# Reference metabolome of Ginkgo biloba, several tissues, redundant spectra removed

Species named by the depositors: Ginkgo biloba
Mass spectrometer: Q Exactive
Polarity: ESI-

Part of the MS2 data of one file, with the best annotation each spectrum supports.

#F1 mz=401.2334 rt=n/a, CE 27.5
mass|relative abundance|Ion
93.0331|25|
121.0282|6|
329.2488|100|C22H33O2-
330.2522|7|
357.2436|33|C23H33O3-
401.2335|73|C24H33O5- (precursor)
What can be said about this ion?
The ion is C24H33O5-. (p = 0.98)

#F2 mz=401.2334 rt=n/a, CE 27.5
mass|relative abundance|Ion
106.0411|3|
107.0489|5|
119.0490|7|
121.0282|6|
139.1117|9|
189.1278|4|C13H17O-
229.1593|13|C16H21O-
235.1339|4|C14H19O3-
257.1547|8|C17H21O2-
259.1704|4|C17H23O2-
273.1498|5|C17H21O3-
339.2330|8|C23H31O2-
357.2438|4|C23H33O3-
401.2335|100|C24H33O5- (precursor)
What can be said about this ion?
Likely formula C24H34O5 ([M-H]-, ion C24H33O5-). (p = 0.98)

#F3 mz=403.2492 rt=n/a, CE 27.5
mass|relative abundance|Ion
106.0411|6|
107.0489|5|
119.0490|7|
121.0281|5|
203.1435|3|C14H19O-
215.1435|2|C15H19O-
217.1592|14|C15H21O-
219.1385|7|C14H19O2-
229.1592|4|C16H21O-
231.1751|15|C16H23O-
245.1546|3|C16H21O2-
259.1705|8|C17H23O2-
341.2487|5|C23H33O2-
403.2491|100|C24H35O5- (precursor)
Annotation?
Likely formula C24H36O5 ([M-H]-, ion C24H35O5-). (p = 1.00)

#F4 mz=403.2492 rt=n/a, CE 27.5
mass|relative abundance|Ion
106.0411|3|
107.0488|3|
119.0491|4|
121.0280|3|
139.1118|2|
153.1270|3|
205.1228|14|C13H17O2-
217.1592|5|C15H21O-
219.1386|12|C14H19O2-
231.1749|5|C16H23O-
233.1537|3|
259.1700|3|C17H23O2-
341.2485|4|C23H33O2-
403.2492|100|C24H35O5- (precursor)
Identity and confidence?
The ion is C24H35O5-. (p = 1.00)

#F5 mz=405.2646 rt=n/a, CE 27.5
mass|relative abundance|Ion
59.0124|2|
107.0489|8|
108.0201|2|
122.0360|18|
135.0439|7|
261.1863|2|C17H25O2-
275.2020|11|C18H27O2-
289.2177|3|C19H29O2-
291.1969|9|C18H27O3-
343.2644|14|C23H35O2-
359.2597|4|C23H35O3-
361.2750|41|C23H37O3-
362.2777|3|
405.2647|100|C24H37O5- (precursor)
What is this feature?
The ion is C24H37O5-. (p = 1.00)

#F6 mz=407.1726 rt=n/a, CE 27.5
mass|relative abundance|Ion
72.0077|6|
74.0233|13|
116.0493|34|
142.0652|10|
159.0917|7|
203.0820|100|C11H11N2O2-
204.0858|4|
Annotation?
The ion is C22H23N4O4-. Likely class: Carboxylic acids and derivatives. (p = 0.99)

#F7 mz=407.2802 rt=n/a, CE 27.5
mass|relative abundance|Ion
81.0331|12|
84.0202|10|
98.0359|26|
99.0438|12|
108.0203|28|
126.0309|9|
291.2698|7|C20H35O-
303.2693|8|C21H35O-
317.2849|26|C22H37O-
321.2796|26|C21H37O2-
335.2957|100|C22H39O2-
336.2992|5|
345.2799|18|C23H37O2-
363.2907|59|C23H39O3-
Best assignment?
The ion is C24H39O5-. (p = 1.00)

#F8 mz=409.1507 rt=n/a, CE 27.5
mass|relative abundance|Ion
59.0124|30|
72.9916|35|
113.0231|38|
125.0231|28|
179.0707|26|C10H11O3-
291.1599|44|C17H23O4-
293.1396|60|C16H21O5-
313.1082|21|C18H17O5-
317.1397|20|C18H21O5-
335.1502|100|C18H23O6-
353.1607|58|C18H25O7-
373.1304|37|C20H21O7-
381.1552|28|C19H25O8-
409.1511|25|C20H25O9- (precursor)
Annotation?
The ion is C20H25O9-. (p = 0.99)

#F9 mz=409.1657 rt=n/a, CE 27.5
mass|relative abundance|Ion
124.0152|10|
139.0389|9|
187.0392|10|
253.0870|7|C16H13O3-
263.0714|11|C17H11O3-
269.1185|10|C17H17O3-
291.0663|11|C18H11O4-
293.0812|6|
295.0614|6|C17H11O5-
309.0770|23|C18H13O5-
310.0847|36|C18H14O5-•
325.1083|22|C19H17O5-
394.1416|19|C23H22O6-•
409.1654|100|C24H25O6- (precursor)
Which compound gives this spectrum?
Likely formula C24H26O6 ([M-H]-, ion C24H25O6-). (p = 0.99)

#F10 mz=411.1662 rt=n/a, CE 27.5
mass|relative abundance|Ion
72.9916|14|
113.0231|8|
159.0441|9|
177.1275|7|
216.1149|8|
233.1178|7|C14H17O3-
235.1700|10|C15H23O2-
245.1542|15|C16H21O2-
260.1054|9|
271.1349|7|C17H19O3-
307.1552|12|C17H23O5-
333.1343|18|C18H21O6-
351.1450|100|C18H23O7-
352.1489|7|
What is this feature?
The ion is C20H27O9-. (p = 0.98)

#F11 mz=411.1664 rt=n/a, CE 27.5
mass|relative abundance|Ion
72.9916|11|
113.0230|7|
159.0440|6|
179.1435|6|C12H19O-
216.1152|6|
233.1183|6|C14H17O3-
235.1698|10|C15H23O2-
245.1545|15|C16H21O2-
260.1058|9|
271.1339|6|C17H19O3-
289.1450|6|C17H21O4-
307.1550|11|C17H23O5-
333.1343|18|C18H21O6-
351.1451|100|C18H23O7-
Which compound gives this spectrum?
The ion is C20H27O9-. (p = 0.98)

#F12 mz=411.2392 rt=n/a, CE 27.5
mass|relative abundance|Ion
195.1383|8|
223.1336|7|C13H19O3-
275.2012|6|C18H27O2-
293.2123|100|C18H29O3-
294.2155|6|
411.2389|10|C22H35O7- (precursor)
Annotation?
Likely formula C22H36O7 ([M-H]-, ion C22H35O7-). (p = 0.92)

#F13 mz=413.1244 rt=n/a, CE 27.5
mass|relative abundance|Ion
59.0124|47|
67.0175|4|
159.0442|6|
171.0446|4|C11H7O2-
187.0393|28|C11H7O3-
188.0471|71|C11H8O3-•
203.0707|100|C12H11O3-
Identity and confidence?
The ion is C22H21O8-. (p = 0.94)

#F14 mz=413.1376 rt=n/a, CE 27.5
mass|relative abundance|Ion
109.0283|5|
111.0438|15|
141.0181|7|
149.0595|12|
153.0910|22|
164.0470|10|
192.0421|6|
193.0499|10|C10H9O4-
211.0611|14|C10H11O5-
223.0612|9|C11H11O5-
315.1601|14|C19H23O4-
359.1502|100|C20H23O6-
377.1611|30|C20H25O7-
413.1372|72|C20H26ClO7- (precursor)
Which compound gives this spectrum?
The ion is C20H26ClO7-. (p = 0.93)

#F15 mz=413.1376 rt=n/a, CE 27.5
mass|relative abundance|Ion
109.0283|5|
111.0438|15|
141.0181|7|
149.0595|12|
153.0910|22|
164.0470|10|
192.0421|6|
193.0499|10|C10H9O4-
211.0611|14|C10H11O5-
223.0612|9|C11H11O5-
315.1601|14|C19H23O4-
359.1502|100|C20H23O6-
377.1611|30|C20H25O7-
413.1372|72|C20H26ClO7- (precursor)
What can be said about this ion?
The ion is C20H26ClO7-. (p = 0.93)

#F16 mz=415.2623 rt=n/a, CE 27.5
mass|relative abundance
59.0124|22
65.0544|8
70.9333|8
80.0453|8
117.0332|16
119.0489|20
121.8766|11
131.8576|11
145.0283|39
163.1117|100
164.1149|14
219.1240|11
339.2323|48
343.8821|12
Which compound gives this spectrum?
Unassigned.

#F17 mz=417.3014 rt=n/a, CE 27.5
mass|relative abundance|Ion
106.0411|4|
119.0489|7|
121.0283|6|
133.0647|2|
259.2068|48|C18H27O-
275.2019|10|C18H27O2-
287.2380|7|C20H31O-
303.2331|2|C20H31O2-
355.3009|31|C25H39O-
371.2979|4|
373.3117|15|C25H41O2-
417.3022|100|C26H41O4- (precursor)
Annotation?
The ion is C26H41O4-. (p = 0.98)

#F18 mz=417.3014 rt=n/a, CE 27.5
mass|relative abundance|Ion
95.0489|4|
107.0489|5|
108.0203|8|
119.0493|4|
121.0282|17|
122.0360|3|
255.2319|6|
275.2374|16|C19H31O-
329.2848|30|C23H37O-
357.2437|3|C23H33O3-
372.3040|7|C25H40O2-•
373.3117|65|C25H41O2-
374.3161|5|
417.3009|100|C26H41O4- (precursor)
Best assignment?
The ion is C26H41O4-. (p = 0.91)

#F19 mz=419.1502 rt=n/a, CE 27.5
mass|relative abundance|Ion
123.0440|5|
277.0869|3|C18H13O3-
319.0976|6|C20H15O4-
320.1058|5|C20H16O4-•
348.0996|5|
363.1602|8|C23H23O4-
391.1557|49|C24H23O5-
392.1589|3|
419.1504|100|C25H23O6- (precursor)
What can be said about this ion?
Likely formula C25H24O6 ([M-H]-, ion C25H23O6-). (p = 0.98)

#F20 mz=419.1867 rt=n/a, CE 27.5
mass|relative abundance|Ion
59.0123|3|
247.0764|2|C17H11O2-
263.0715|8|C17H11O3-
277.0501|4|C17H9O4-
291.0665|51|C18H11O4-
292.0742|26|C18H12O4-•
304.0385|3|
320.1053|2|
334.1210|9|C21H18O4-•
335.1299|2|C21H19O4-
352.0945|3|
366.1114|12|
376.1320|13|C23H20O5-•
419.1868|100|C26H27O5- (precursor)
What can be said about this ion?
Likely formula C26H28O5 ([M-H]-, ion C26H27O5-). (p = 0.93)

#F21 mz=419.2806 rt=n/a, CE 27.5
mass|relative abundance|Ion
81.0332|9|
99.0801|9|
119.0489|9|
121.0282|7|
231.1754|9|C16H23O-
243.1755|5|C17H23O-
259.2067|11|C18H27O-
289.2179|8|C19H29O2-
299.2373|6|
343.2643|83|C23H35O2-
344.2677|8|
361.2386|16|C22H33O4-
387.2547|15|C24H35O4-
419.2808|100|C25H39O5- (precursor)
What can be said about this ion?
Likely formula C25H40O5 ([M-H]-, ion C25H39O5-). (p = 0.96)

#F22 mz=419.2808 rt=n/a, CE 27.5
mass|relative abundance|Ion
106.0409|3|
119.0490|8|
121.0280|6|
127.1115|9|
203.1436|11|C14H19O-
215.1434|8|C15H19O-
231.1750|25|C16H23O-
343.2643|85|C23H35O2-
344.2672|7|
361.2392|4|C22H33O4-
387.2545|16|C24H35O4-
419.2807|100|C25H39O5- (precursor)
Which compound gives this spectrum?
Likely formula C25H40O5 ([M-H]-, ion C25H39O5-). (p = 0.98)

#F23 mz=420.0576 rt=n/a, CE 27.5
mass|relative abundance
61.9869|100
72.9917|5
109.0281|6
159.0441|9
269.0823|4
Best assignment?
Unknown.

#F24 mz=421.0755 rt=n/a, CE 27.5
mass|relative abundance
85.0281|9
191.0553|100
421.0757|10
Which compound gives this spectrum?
Formula only (level 4): C21H12F2N4O4, [M-H]-.

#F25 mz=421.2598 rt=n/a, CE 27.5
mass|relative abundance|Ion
58.0047|1|
121.0281|1|
191.1432|4|
219.1386|32|C14H19O2-
221.1548|2|C14H21O2-
233.1546|2|C15H21O2-
247.1340|4|C15H19O3-
247.1702|5|C16H23O2-
249.1495|24|C15H21O3-
297.2215|3|
323.2374|2|C23H31O-
421.2599|100|C24H37O6- (precursor)
Best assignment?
Likely formula C24H38O6 ([M-H]-, ion C24H37O6-). (p = 0.99)

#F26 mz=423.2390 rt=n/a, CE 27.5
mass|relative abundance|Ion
59.0124|6|
173.0444|5|
249.1860|100|C16H25O2-
What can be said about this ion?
The ion is C23H35O7-. (p = 0.94)

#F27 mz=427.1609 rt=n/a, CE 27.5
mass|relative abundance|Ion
177.1274|5|
203.1071|14|C13H15O2-
221.1179|100|C13H17O3-
222.1212|6|
265.1082|60|C14H17O5-
427.1610|15|C20H27O10- (precursor)
Best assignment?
Likely formula C20H28O10 ([M-H]-, ion C20H27O10-). (p = 0.93)

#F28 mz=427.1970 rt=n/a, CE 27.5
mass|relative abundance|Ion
71.0124|4|
219.1385|30|C14H19O2-
221.1542|100|C14H21O2-
222.1574|5|
265.1444|42|C15H21O4-
427.1972|20|C21H31O9- (precursor)
Best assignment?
Likely formula C21H32O9 ([M-H]-, ion C21H31O9-). (p = 0.94)

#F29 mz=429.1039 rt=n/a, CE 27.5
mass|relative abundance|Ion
71.0124|41|
72.9917|22|F3O-
75.0073|37|
139.0754|30|
151.1116|24|
165.0909|28|
167.1067|27|
169.0861|25|
177.0911|46|
193.0861|31|
239.0922|100|
267.0874|36|
411.0929|25|C18H10F3N8O-
429.1041|26|C18H12F3N8O2- (precursor)
Best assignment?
Best formula C18H13F3N8O2 as [M-H]-; not identified further.

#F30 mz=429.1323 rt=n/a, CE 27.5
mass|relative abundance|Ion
73.0279|8|
109.0284|9|
124.0152|11|
161.0597|46|
212.0838|19|C14H12O2-•
230.0945|16|C14H14O3-•
269.1543|21|C18H21O2-
287.1652|88|C18H23O3-
305.1757|9|C18H25O4-
313.1443|9|C19H21O4-
331.1553|100|C19H23O5-
349.1660|17|C19H25O6-
391.1401|14|
393.1557|32|C20H25O8-
What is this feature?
The ion is C20H26ClO8-. (p = 0.97)

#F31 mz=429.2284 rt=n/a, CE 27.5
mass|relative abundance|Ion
59.0124|4|
108.0204|11|
109.0282|5|
123.0439|5|
150.0312|5|
165.0547|4|
269.1186|9|C17H17O3-
323.1660|3|C21H23O3-
337.1811|4|C22H25O3-
353.1763|16|C22H25O4-
354.1840|25|C22H26O4-•
369.2073|13|C23H29O4-
414.2057|12|C24H30O6-•
429.2286|100|C25H33O6- (precursor)
Which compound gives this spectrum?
The ion is C25H33O6-. (p = 0.91)

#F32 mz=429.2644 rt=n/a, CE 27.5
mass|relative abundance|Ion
93.0331|24|
121.0282|5|
357.2801|100|C24H37O2-
358.2838|8|
385.2745|32|C25H37O3-
429.2644|76|C26H37O5- (precursor)
What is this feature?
The ion is C26H37O5-. (p = 0.98).
Chance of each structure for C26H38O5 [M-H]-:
- Luffariolide H, COC1OC(C2=CC(=O)OC2O)CC=C1CCC=C(C)CCC1C(C)=CCCC1(C)C (0.10)
- COCC=C(C)CCC1(C)C2=C(CCC1C)C1(C)CCC2C(O)(C2=CC(=O)OC2O)C1 (0.05)
- not listed (0.85)

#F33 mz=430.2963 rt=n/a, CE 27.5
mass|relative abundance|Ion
59.0125|2|
85.0278|2|
85.9794|1|
149.8725|1|
301.2539|2|C21H33O-
340.3012|14|C24H38N-
341.3061|1|
342.3142|2|
345.2419|3|
368.2957|9|C25H38NO-
386.3066|20|C25H40NO2-
412.2856|26|C26H38NO3-
413.2889|4|
430.2965|100|C26H40NO4- (precursor)
Best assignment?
The ion is C26H40NO4-. (p = 0.99)
